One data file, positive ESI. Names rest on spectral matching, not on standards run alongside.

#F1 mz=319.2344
84.081: 4084 [C5H10N+], 85.089: 608, 100.039: 3000 [C4H6NO2+], 102.091: 5840 [C5H12NO+], 112.039: 767 [C5H6NO2+], 119.118: 1597 [C5H15N2O+], 122.097: 396, 137.107: 684 [C8H13N2+ (C6H18N2O4 lost)], 138.092: 730 [C8H12NO+ (C6H19N3O3 lost)], 154.086: 1377 [C8H12NO2+ (C6H19N3O2 lost)], 165.102: 1379 [C9H13N2O+ (C5H18N2O3 lost)], 168.102: 344, 201.124: 10000 [C9H17N2O3+ (C5H14N2O lost)], 319.234: 4285 [C14H31N4O4+ precursor]
Assignment: Likely formula C14H30N4O4 ([M+H]+, ion C14H31N4O4+). Confidence 0.93. Observed at 2.5 min.
Ranked candidates for C14H30N4O4 [M+H]+: NCCCCCN(O)C(=O)CCC(=O)NCCCCCNO (in silico) (17%); NCCCCCN(O)C(=O)CCC(=O)N(O)CCCCCN (in silico) (4%); not listed (79%)

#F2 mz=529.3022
55.055: 308, 70.066: 1351 [C4H8N+], 72.081: 10000 [C4H10N+], 84.045: 740 [C4H6NO+], 84.081: 1707 [C5H10N+], 86.097: 1637 [C5H12N+], 101.071: 310, 120.081: 1177 [C8H10N+], 129.103: 962 [C6H13N2O+], 166.087: 2615 [C9H12NO2+], 265.087: 580 [C17H13O3+], 265.155: 4106 [C14H21N2O3+], 283.098: 542 [C18H11N4+]
Assignment: Composition C28H41N4O6+; not identified further. Likely class: Carboxylic acids and derivatives. Confidence 0.95. Observed at 1.4 min.
Ranked candidates for C14H20N2O3 [2M+H]+: Valylphenylalanine, CC(C)C(N)C(=O)NC(Cc1ccccc1)C(=O)O (30%); not listed (70%)

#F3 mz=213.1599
70.066: 4248 [C4H8N+ (C7H13NO2 lost)], 72.081: 737 [C4H10N+ (C7H11NO2 lost)], 84.081: 138, 86.097: 2910 [C5H12N+ (C6H9NO2 lost)], 99.092: 181 [C5H11N2+ (C6H10O2 lost)], 116.071: 1020 [C5H10NO2+ (C6H11N lost)], 167.155: 3181 [C10H19N2+ (CH2O2 lost)], 170.097: 147, 185.165: 245 [C10H21N2O+ (CO lost)], 195.150: 246 [C11H19N2O+ (H2O lost)], 213.160: 10000 [C11H21N2O2+ precursor]
Assignment: Composition C11H21N2O2+; not identified further. Confidence 1.00. Observed at 1.6 min.

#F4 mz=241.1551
82.065: 2429 [C5H8N+ (C7H13NO3 lost)], 84.081: 381, 86.097: 763 [C5H12N+ (C7H9NO3 lost)], 100.076: 312, 128.071: 967 [C6H10NO2+ (C6H11NO lost)], 167.154: 1578 [C10H19N2+ (C2H2O3 lost)], 195.149: 10000 [C11H19N2O+ (CH2O2 lost)], 241.155: 4583 [C12H21N2O3+ precursor]
Assignment: Likely formula C12H20N2O3 ([M+H]+, ion C12H21N2O3+). Likely class: Carboxylic acids and derivatives. Confidence 0.95. Observed at 2.2 min.
Ranked candidates for C12H20N2O3 [M+H]+: CCC(C)C(NC(=O)C1=NCCCC1)C(=O)O (in silico) (13%); CC(C)CC(NC(=O)C1=NCCCC1)C(=O)O (in silico) (5%); CCC(C)C(NC(=O)C(C)=C1CNC1)C(=O)O (3%); not listed (79%)

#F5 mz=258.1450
84.045: 1317 [C4H6NO+ (C7H14N2O3 lost)], 84.081: 5981 [C5H10N+ (C6H10N2O4 lost)], 111.092: 319, 112.076: 829 [C6H10NO+ (C5H10N2O3 lost)], 127.087: 569 [C6H11N2O+ (C5H9NO3 lost)], 129.102: 10000 [C6H13N2O+ (C5H7NO3 lost)], 139.050: 735 [C6H7N2O2+ (C5H13NO2 lost)], 167.045: 448, 195.113: 1598 [C10H15N2O2+ (CH5NO2 lost)], 222.124: 858 [C11H16N3O2+ (2 H2O lost)], 223.108: 2129 [C11H15N2O3+ (H2O + NH3 lost)], 240.135: 2500 [C11H18N3O3+ (H2O lost)], 241.119: 3755 [C11H17N2O4+ (NH3 lost)], 258.145: 6528 [C11H20N3O4+ precursor]
Assignment: Composition C11H20N3O4+; not identified further. Likely class: Carboxylic acids and derivatives. Confidence 1.00. Observed at 1.9 min.

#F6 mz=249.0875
160.076: 1355 [C10H10NO+ (C2H3NO3 lost)], 176.071: 5000 [C10H10NO2+ (C2H3NO2 lost)], 177.102: 1294 [C10H13N2O+ (C2O3 lost)], 186.055: 1156 [C11H8NO2+ (CH5NO2 lost)], 188.071: 5488 [C11H10NO2+ (CH3NO2 lost)], 202.050: 2507 [C11H8NO3+ (CH5NO lost)], 203.082: 2959 [C11H11N2O2+ (CH2O2 lost)], 204.066: 6006 [C11H10NO3+ (CH3NO lost)], 205.097: 3687 [C11H13N2O2+ (CO2 lost)], 214.050: 1259 [C12H8NO3+ (H2O + NH3 lost)], 221.092: 1342 [C11H13N2O3+ (CO lost)], 231.077: 9448 [C12H11N2O3+ (H2O lost)], 232.061: 1094 [C12H10NO4+ (NH3 lost)], 249.087: 10000 [C12H13N2O4+ precursor]
Assignment: Likely formula C12H12N2O4 ([M+H]+, ion C12H13N2O4+). Confidence 0.77. Observed at 2.3 min.

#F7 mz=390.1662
70.064: 538 [C4H8N+], 72.080: 612 [C4H10N+], 84.080: 1028, 86.095: 622, 120.079: 991, 218.082: 555 [C12H12NO3+ (C7H12N2O3 lost)], 233.092: 1484 [C12H13N2O3+ (C7H11NO3 lost)], 272.080: 3135 [C14H12N2O4+•], 273.087: 2539 [C14H13N2O4+ (C5H11NO2 lost)], 317.077: 2455 [C15H13N2O6+ (C4H11N lost)], 327.135: 1115 [C18H19N2O4+ (CH5NO2 lost)], 335.088: 1095, 373.140: 9668 [C19H21N2O6+ (NH3 lost)], 390.167: 10000 [C19H24N3O6+ precursor]
Assignment: Composition C19H24N3O6+; not identified further. Confidence 0.97. Observed at 1.7 min.

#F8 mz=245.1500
70.066: 2705, 71.086: 954 [C5H11+ (C6H10N2O4 lost)], 83.061: 1205 [C4H7N2+ (C7H14O4 lost)], 84.045: 2299 [C4H6NO+ (C7H15NO3 lost)], 86.097: 826, 99.081: 851 [C6H11O+ (C5H10N2O3 lost)], 101.071: 781 [C4H9N2O+ (C7H12O3 lost)], 116.107: 1274 [C6H14NO+ (C5H7NO3 lost)], 120.081: 344, 129.066: 3013 [C5H9N2O2+ (C6H12O2 lost)], 130.050: 10000 [C5H8NO3+ (C6H13NO lost)], 147.077: 3005 [C5H11N2O3+ (C6H10O lost)], 217.134: 359
Assignment: Level 2: C11H20N2O4 | [M+H]+ | CCCCCC(=O)NC(CCC(N)=O)C(=O)O. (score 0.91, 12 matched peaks). Observed at 2.3 min.

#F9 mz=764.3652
70.066: 10000 [C4H8N+], 84.081: 1852 [C5H10N+], 129.102: 3159 [C6H13N2O+], 147.113: 2637 [C6H15N2O2+], 167.082: 1842 [C8H11N2O2+], 185.092: 1101 [C8H13N2O3+], 195.077: 1619 [C9H11N2O3+], 196.061: 4727, 213.087: 2327 [C9H13N2O4+], 217.134: 7515 [C13H17N2O+], 226.155: 2382 [C11H20N3O2+], 244.166: 8208 [C11H22N3O3+], 259.075: 2603, 277.086: 3374
Assignment: Likely formula C35H53N7O10S ([M+H]+, ion C35H54N7O10S+). Confidence 0.95. Observed at 2.0 min.
Ranked candidates for C35H53N7O10S [M+H]+: CS(=O)CCC(NC(=O)C(N)CCC(=O)O)C(=O)N1CCCC1C(=O)NC(Cc1ccccc1)C(=O)N1CCCC1C(=O)NC(CCCCN)C(=O)O (in silico) (10%); not listed (90%)

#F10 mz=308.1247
60.045: 4133 [C2H6NO+], 70.065: 916 [C4H8N+], 84.081: 1328 [C5H10N+], 86.097: 1737 [C5H12N+], 130.065: 4431 [C9H8N+ (C5H10N2O5 lost)], 157.076: 1163 [C10H9N2+ (C4H9NO5 lost)], 158.060: 2390 [C10H8NO+ (C4H10N2O4 lost)], 159.092: 2296 [C10H11N2+ (C4H7NO5 lost)], 175.087: 9155 [C10H11N2O+ (C4H7NO4 lost)], 203.082: 3564 [C11H11N2O2+ (C3H7NO3 lost)], 221.092: 10000 [C11H13N2O3+ (C3H5NO2 lost)], 246.124: 1331 [C13H16N3O2+ (CH2O3 lost)], 290.114: 1226 [C14H16N3O4+ (H2O lost)], 308.125: 1691 [C14H18N3O5+ precursor]
Assignment: Likely formula C14H17N3O5 ([M+H]+, ion C14H18N3O5+). Confidence 0.96. Observed at 1.6 min.
Ranked candidates for C14H17N3O5 [M+H]+: NC(CO)C(=O)NC(CC12OC1Nc1ccccc12)C(=O)O (in silico) (7%); NC(CO)C(=O)NC(Cc1c[nH]c2ccc(O)cc12)C(=O)O (in silico) (4%); NC(CO)C(=O)N1C(C(=O)O)CC2(O)c3ccccc3NC12 (in silico) (4%); NC(CO)C(=O)NC(CC1C(=O)Nc2ccccc21)C(=O)O (in silico) (3%); not listed (82%)

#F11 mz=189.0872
60.045: 2490 [C2H6NO+ (C5H7NO3 lost)], 70.066: 548 [C4H8N+ (C3H5NO4 lost)], 74.060: 1791 [C3H8NO+ (C4H5NO3 lost)], 98.060: 2866 [C5H8NO+ (C2H5NO3 lost)], 116.071: 10000 [C5H10NO2+ (C2H3NO2 lost)], 143.082: 1724 [C6H11N2O2+ (CH2O2 lost)], 161.092: 634 [C6H13N2O3+ (CO lost)]
Assignment: Composition C7H13N2O4+; not identified further. Confidence 0.99. Observed at 1.8 min.

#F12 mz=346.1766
86.097: 4712 [C5H12N+], 130.065: 785 [C9H8N+], 144.081: 819 [C10H10N+], 146.060: 2588 [C9H8NO+], 158.060: 717 [C10H8NO+ (C8H16N2O3 lost)], 159.092: 2032 [C10H11N2+ (C8H13NO4 lost)], 171.092: 1500 [C11H11N2+ (C7H13NO4 lost)], 187.087: 10000 [C11H11N2O+ (C7H13NO3 lost)], 188.071: 5879 [C11H10NO2+ (C7H14N2O2 lost)], 205.098: 863 [C11H13N2O2+ (C7H11NO2 lost)], 233.092: 7129 [C12H13N2O3+ (C6H11NO lost)], 290.114: 781 [C14H16N3O4+ (C4H8 lost)], 328.166: 887 [C18H22N3O3+ (H2O lost)], 346.176: 1150 [C18H24N3O4+ precursor]
Assignment: Likely formula C18H23N3O4 ([M+H]+, ion C18H24N3O4+). Likely class: Carboxylic acids and derivatives. Confidence 0.89. Observed at 1.6 min.

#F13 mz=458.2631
70.066: 10000 [C4H8N+], 72.081: 3616 [C4H10N+], 84.045: 1611 [C4H6NO+], 84.081: 4424 [C5H10N+], 86.097: 3540 [C5H12N+], 129.102: 1741 [C6H13N2O+], 130.050: 1761 [C5H8NO3+], 147.077: 4314 [C5H11N2O3+], 183.150: 4736 [C10H19N2O+], 199.144: 1825 [C10H19N2O2+], 211.144: 2590 [C11H19N2O2+], 230.114: 1267 [C9H16N3O4+], 248.124: 3599 [C9H18N3O5+], 458.262: 2756 [C20H36N5O7+ precursor]
Assignment: Likely formula C20H35N5O7 ([M+H]+, ion C20H36N5O7+). Likely class: Polypeptides. Confidence 0.96. Observed at 1.8 min.

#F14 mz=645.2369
84.081: 6328 [C5H10N+], 101.107: 489 [C5H13N2+], 120.081: 5986 [C8H10N+], 129.102: 10000 [C6H13N2O+], 165.102: 572 [C9H13N2O+], 183.113: 834 [C9H15N2O2+], 198.124: 657 [C9H16N3O2+], 230.096: 782, 259.129: 870, 276.156: 3171, 351.116: 613, 353.063: 562, 370.089: 530, 645.237: 588 [C26H41N6O9S2+ precursor]
Assignment: Likely formula C26H40N6O9S2 ([M+H]+, ion C26H41N6O9S2+). Likely class: Polypeptides. Confidence 0.99. Observed at 1.9 min.
Ranked candidates for C26H40N6O9S2 [M+H]+: NCCCCC(NC(=O)C(CSSCC(N)C(=O)O)NC(=O)C(N)Cc1ccccc1)C(=O)NC(CCC(=O)O)C(=O)O (in silico) (23%); not listed (77%)

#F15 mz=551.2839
70.066: 1960 [C4H8N+], 72.081: 471 [C4H10N+], 84.045: 463 [C4H6NO+], 84.081: 1578 [C5H10N+], 86.097: 734 [C5H12N+], 120.081: 895 [C8H10N+], 129.102: 2271 [C6H13N2O+], 147.076: 566 [C5H11N2O3+], 188.068: 2015 [C9H11NNaO2+], 208.108: 562 [C10H14N3O2+], 213.124: 1534 [C10H17N2O3+], 240.135: 666 [C11H18N3O3+], 287.137: 10000 [C14H20N2NaO3+], 294.145: 537 [C14H20N3O4+]
Assignment: Composition C28H40N4NaO6+; not identified further. Another ion of the same compound would help confirm this. Confidence 0.91. Observed at 1.5 min.

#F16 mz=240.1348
84.045: 1064 [C4H6NO+ (C7H12N2O2 lost)], 84.081: 2020 [C5H10N+ (C6H8N2O3 lost)], 129.102: 10000 [C6H13N2O+ (C5H5NO2 lost)], 139.087: 388, 222.124: 848 [C11H16N3O2+ (H2O lost)], 240.135: 1937 [C11H18N3O3+ precursor]
Assignment: Likely formula C11H17N3O3 ([M+H]+, ion C11H18N3O3+). Confidence 0.91. Observed at 1.8 min.
Ranked candidates: O=C1CCC(C(=O)NC2CCCCNC2=O)N1 as [M+H]+ (in silico) (20%); PyroGlu-Lys, NCCCCC(NC(=O)C1CCC(=O)N1)C(=O)O as [M+H-H2O]+ (3%); not listed (77%)

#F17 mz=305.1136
70.066: 1373 [C4H8N+], 72.081: 2874 [C4H10N+], 84.081: 5332 [C5H10N+], 86.097: 1550 [C5H12N+], 120.081: 3032 [C8H10N+ (C7H7NO5 lost)], 129.102: 1284, 172.076: 3567 [C11H10NO+ (C4H7NO4 lost)], 200.107: 10000 [C13H14NO+ (C2H3NO4 lost)], 217.134: 6211 [C13H17N2O+ (C2O4 lost)], 226.086: 1958 [C14H12NO2+ (CH5NO3 lost)], 261.124: 1530 [C14H17N2O3+ (CO2 lost)], 269.093: 1261 [C15H13N2O3+ (2 H2O lost)], 270.077: 3176 [C15H12NO4+ (H2O + NH3 lost)], 305.114: 1860 [C15H17N2O5+ precursor]
Assignment: Ion formula probably C15H17N2O5+. Confidence 0.59. Observed at 1.3 min.

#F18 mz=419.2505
70.065: 660 [C4H8N+], 84.081: 6055 [C5H10N+], 86.097: 759 [C5H12N+], 100.039: 2339 [C4H6NO2+], 102.091: 4514 [C5H12NO+], 119.118: 1090 [C5H15N2O+], 154.086: 1504 [C8H12NO2+], 165.102: 1864 [C9H13N2O+], 184.097: 1987 [C9H14NO3+], 201.124: 10000 [C9H17N2O3+], 283.129: 2118, 301.140: 4607 [C13H21N2O6+ (C5H14N2O lost)], 319.234: 6372 [C14H31N4O4+ (C4H4O3 lost)], 419.250: 3567 [C18H35N4O7+ precursor]
Assignment: Composition C18H35N4O7+; not identified further. Confidence 0.98. Observed at 1.3 min.

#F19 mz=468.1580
70.066: 1196 [C4H8N+], 84.045: 613 [C4H6NO+], 84.081: 2449 [C5H10N+], 86.097: 7158 [C5H12N+], 129.102: 791 [C6H13N2O+], 138.092: 635 [C8H12NO+], 141.102: 1116 [C7H13N2O+], 151.984: 964, 155.118: 2194 [C8H15N2O+], 183.113: 2810 [C9H15N2O2+], 200.140: 10000 [C9H18N3O2+], 228.135: 2125 [C10H18N3O3+], 241.032: 2495, 354.116: 685 [C12H24N3O5S2+ (C4H6N2O2 lost)]
Assignment: Likely formula C16H29N5O7S2 ([M+H]+, ion C16H30N5O7S2+). Likely class: Carboxylic acids and derivatives. Confidence 1.00. Observed at 2.0 min.
Ranked candidates for C16H29N5O7S2 [M+H]+: CC(C)CC(NC(=O)C(N)CC(N)=O)C(=O)NC(CSSCC(N)C(=O)O)C(=O)O (in silico) (13%); CCC(C)C(NC(=O)C(N)CC(N)=O)C(=O)NC(CSSCC(N)C(=O)O)C(=O)O (in silico) (5%); not listed (82%)

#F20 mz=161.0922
60.045: 551 [C2H6NO+ (C4H7NO2 lost)], 70.066: 1165 [C4H8N+ (C2H5NO3 lost)], 72.045: 334, 74.060: 532 [C3H8NO+ (C3H5NO2 lost)], 88.076: 548 [C4H10NO+ (C2H3NO2 lost)], 98.060: 3892 [C5H8NO+ (CH5NO2 lost)], 116.071: 10000 [C5H10NO2+ (CH3NO lost)], 118.065: 1388, 143.082: 393, 144.045: 906
Assignment: Likely formula C6H12N2O3 ([M+H]+, ion C6H13N2O3+). Confidence 0.95. Observed at 2.0 min.
Ranked candidates for C6H12N2O3 [M+H]+: 3-hydroxy-2-(2-oxopropylamino)propanamide, CC(=O)CNC(CO)C(N)=O (17%); not listed (83%)

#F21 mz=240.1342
84.045: 1035 [C4H6NO+ (C7H12N2O2 lost)], 84.081: 1704 [C5H10N+ (C6H8N2O3 lost)], 129.102: 10000 [C6H13N2O+ (C5H5NO2 lost)], 139.087: 367, 222.124: 874 [C11H16N3O2+ (H2O lost)], 240.135: 1431 [C11H18N3O3+ precursor]
Assignment: Composition C11H18N3O3+; not identified further. Confidence 0.91. Observed at 1.3 min.

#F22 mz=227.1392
164.107: 1149 [C10H14NO+ (CH5NO2 lost)], 181.134: 10000 [C10H17N2O+ (CH2O2 lost)], 209.129: 5498 [C11H17N2O2+ (H2O lost)], 210.113: 1484 [C11H16NO3+ (NH3 lost)], 227.139: 6162 [C11H19N2O3+ precursor]
Assignment: Likely formula C11H18N2O3 ([M+H]+, ion C11H19N2O3+). Confidence 0.97. Observed at 1.4 min.

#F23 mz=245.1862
69.070: 443, 84.081: 2976, 86.097: 10000 [C5H12N+ (C7H13NO3 lost)], 130.086: 453, 182.154: 1041, 245.186: 795 [C12H25N2O3+ precursor]
Assignment: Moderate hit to Leucylleucine, NC(CC(C)C)C(=O)NC(CC(C)C)C(=O)O; C12H24N2O3 as [M+H]+. The formula is firmer than the structure. Could also be H-Leu-Ile-OH (CCC(C)C(NC(=O)C(N)CC(C)C)C(=O)O). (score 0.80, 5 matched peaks). Observed at 2.0 min.

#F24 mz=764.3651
70.066: 10000 [C4H8N+], 84.081: 1560 [C5H10N+], 129.102: 2905 [C6H13N2O+], 147.113: 2269 [C6H15N2O2+], 167.082: 1942 [C8H11N2O2+], 178.050: 1359, 195.076: 1494 [C9H11N2O3+], 196.061: 5703, 213.087: 1886 [C9H13N2O4+], 217.134: 7334 [C13H17N2O+], 226.156: 2788 [C11H20N3O2+], 244.166: 7168 [C11H22N3O3+], 259.075: 1801, 277.085: 2083
Assignment: Likely formula C35H53N7O10S ([M+H]+, ion C35H54N7O10S+). Confidence 0.95. Observed at 1.7 min.
Ranked candidates for C35H53N7O10S [M+H]+: CS(=O)CCC(NC(=O)C(N)CCC(=O)O)C(=O)N1CCCC1C(=O)NC(Cc1ccccc1)C(=O)N1CCCC1C(=O)NC(CCCCN)C(=O)O (in silico) (10%); not listed (90%)

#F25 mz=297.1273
56.050: 3530 [C3H6N+], 61.011: 1042 [C2H5S+], 70.065: 372 [C4H8N+], 74.060: 301 [C3H8NO+], 104.053: 10000 [C4H10NS+ (C10H11NO3 lost)], 120.081: 1228 [C8H10N+ phenylalanine immonium], 166.086: 1356 [C9H12NO2+ (C5H9NOS lost)], 249.124: 462 [C13H17N2O3+ (CH4S lost)]
Assignment: H-Met-Phe-OH, C14H20N2O3S, [M+H]+, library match (level 2). SMILES CSCCC(N)C(=O)NC(Cc1ccccc1)C(=O)O. Observed at 2.3 min.

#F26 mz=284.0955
56.050: 1921 [C3H6N+], 74.024: 1930 [C2H4NO2+], 75.027: 922, 91.054: 1714 [C7H7+ (C6H11NO4S lost)], 102.055: 508 [C4H8NO2+ (C9H10O2S lost)], 144.081: 329, 149.027: 590 [C5H9O3S+ (C8H9NO lost)], 166.053: 2661 [C5H12NO3S+ (C8H6O lost)], 174.092: 4229 [C11H12NO+ (C2H6O3S lost)], 220.097: 10000 [C12H14NO3+ (CH4OS lost)]
Assignment: Likely formula C13H17NO4S ([M+H]+, ion C13H18NO4S+). Confidence 0.99. Observed at 2.1 min.
Ranked candidates for C13H17NO4S [M+H]+: 4-methylsulfinyl-2-[(2-phenylacetyl)amino]butanoic acid, CS(=O)CCC(NC(=O)Cc1ccccc1)C(=O)O (in silico) (22%); not listed (78%)

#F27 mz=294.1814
84.081: 10000 [C5H10N+], 101.107: 638 [C5H13N2+ (C10H11NO3 lost)], 120.081: 303, 129.102: 2510 [C6H13N2O+ (C9H11NO2 lost)], 130.086: 359, 147.113: 827 [C6H15N2O2+ (C9H9NO lost)], 277.155: 775 [C15H21N2O3+ (NH3 lost)], 294.181: 1418 [C15H24N3O3+ precursor]
Assignment: Composition C15H24N3O3+; not identified further. Confidence 1.00. Observed at 1.3 min.

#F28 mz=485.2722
84.045: 545 [C4H6NO+], 84.081: 10000 [C5H10N+], 86.097: 1538 [C5H12N+], 101.107: 657 [C5H13N2+], 129.102: 1584 [C6H13N2O+], 183.113: 576 [C9H15N2O2+], 197.165: 825 [C11H21N2O+], 200.139: 995 [C9H18N3O2+], 240.135: 1072 [C11H18N3O3+], 258.145: 960 [C11H20N3O4+], 294.182: 516 [C15H24N3O3+ (C6H13N3O4 lost)], 457.278: 580 [C20H37N6O6+ (CO lost)], 468.246: 519 [C21H34N5O7+ (NH3 lost)], 485.273: 901 [C21H37N6O7+ precursor]
Assignment: Likely formula C21H36N6O7 ([M+H]+, ion C21H37N6O7+). Confidence 0.98. Observed at 1.3 min.

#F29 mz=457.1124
70.066: 8301 [C4H8N+], 72.081: 3953 [C4H10N+], 81.034: 3555 [C5H5O+], 84.045: 1974, 84.081: 4143 [C5H10N+], 86.097: 9902, 99.044: 2822 [C5H7O2+], 117.055: 2815 [C5H9O3+], 120.081: 3948, 129.102: 2206, 243.088: 8838 [C12H11N4O2+], 359.135: 7451 [C17H19N4O5+ (H3PO4 lost)], 439.102: 10000 [C17H20N4O8P+ (H2O lost)], 457.113: 2671 [C17H22N4O9P+ precursor]
Assignment: Formula C17H21N4O9P, ion [M+H]+. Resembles flavin mononucleotide (C(OP(=O)(O)O)C(O)C(O)C(O)Cn1c2nc(=O)[nH]c(=O)c-2nc2cc(C)c(C)cc21) but not peak for peak; possibly an isomer. Observed at 2.4 min.

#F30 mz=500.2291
56.050: 2120 [C3H6N+], 70.066: 1796 [C4H8N+], 104.053: 3838 [C4H10NS+], 116.071: 6079 [C5H10NO2+], 153.066: 594 [C7H9N2O2+], 195.077: 5234 [C9H11N2O3+], 212.103: 793 [C9H14N3O3+], 237.098: 2067 [C10H13N4O3+], 254.125: 2213 [C10H16N5O3+], 292.141: 1534 [C13H18N5O3+], 357.171: 807 [C14H25N6O3S+ (C6H9NO3 lost)], 385.166: 682 [C15H25N6O4S+ (C5H9NO2 lost)], 403.176: 1812 [C15H27N6O5S+ (C5H7NO lost)], 500.229: 10000 [C20H34N7O6S+ precursor]
Assignment: Likely formula C20H33N7O6S ([M+H]+, ion C20H34N7O6S+). Confidence 0.91. Observed at 1.2 min.

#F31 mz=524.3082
70.066: 6567 [C4H8N+], 84.081: 676 [C5H10N+], 86.097: 724 [C5H12N+], 98.060: 485 [C5H8NO+], 126.055: 795 [C6H8NO2+], 129.102: 479 [C6H13N2O+], 183.149: 1736 [C10H19N2O+], 195.113: 636 [C10H15N2O2+], 211.144: 1133 [C11H19N2O2+], 217.119: 5991 [C9H17N2O4+], 314.171: 10000 [C14H24N3O5+]
Assignment: Likely formula C25H41N5O7 ([M+H]+, ion C25H42N5O7+). Confidence 0.98. Observed at 2.1 min.
Ranked candidates for C25H41N5O7 [M+H]+: CCC(C)C(NC(=O)C1CCCN1)C(=O)N1CCCC1C(=O)N1CCCC1C(=O)NC(C(=O)O)C(C)O (in silico) (13%); not listed (87%)

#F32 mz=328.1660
84.081: 618 [C5H10N+], 86.097: 2489 [C5H12N+], 120.081: 737 [C8H10N+], 141.102: 2957 [C7H13N2O+ (C11H9NO2 lost)], 144.081: 1849 [C10H10N+ (C8H12N2O3 lost)], 146.060: 4431 [C9H8NO+ (C9H14N2O2 lost)], 159.092: 963 [C10H11N2+ (C8H11NO3 lost)], 171.092: 2874 [C11H11N2+ (C7H11NO3 lost)], 188.071: 10000 [C11H10NO2+ (C7H12N2O lost)], 203.082: 5938 [C11H11N2O2+ (C7H11NO lost)], 215.082: 2781 [C12H11N2O2+ (C6H11NO lost)], 271.145: 967 [C16H19N2O2+ (C2H3NO lost)], 300.171: 1710 [C17H22N3O2+ (CO lost)], 328.166: 4365 [C18H22N3O3+ precursor]
Assignment: Ion formula probably C18H22N3O3+. Confidence 0.54. Observed at 1.7 min.

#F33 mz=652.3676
70.065: 9722 [C4H8N+], 86.097: 3018 [C5H12N+], 126.055: 847 [C6H8NO2+], 180.113: 977 [C9H14N3O+], 181.097: 887 [C9H13N2O2+], 183.149: 800 [C10H19N2O+], 208.108: 3279 [C10H14N3O2+], 209.092: 876 [C10H13N2O3+], 217.119: 6343 [C9H17N2O4+], 226.119: 837 [C10H16N3O3+], 276.171: 1249 [C15H22N3O2+], 314.171: 10000 [C14H24N3O5+], 322.176: 1500 [C16H24N3O4+], 339.203: 1344
Assignment: Likely formula C30H49N7O9 ([M+H]+, ion C30H50N7O9+). Confidence 0.92. Observed at 2.2 min.

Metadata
Species named by the depositors: Bacteria
MS platform: Q Exactive
This injection: strain: JB182
Title: Cheese culture extracts 20190516
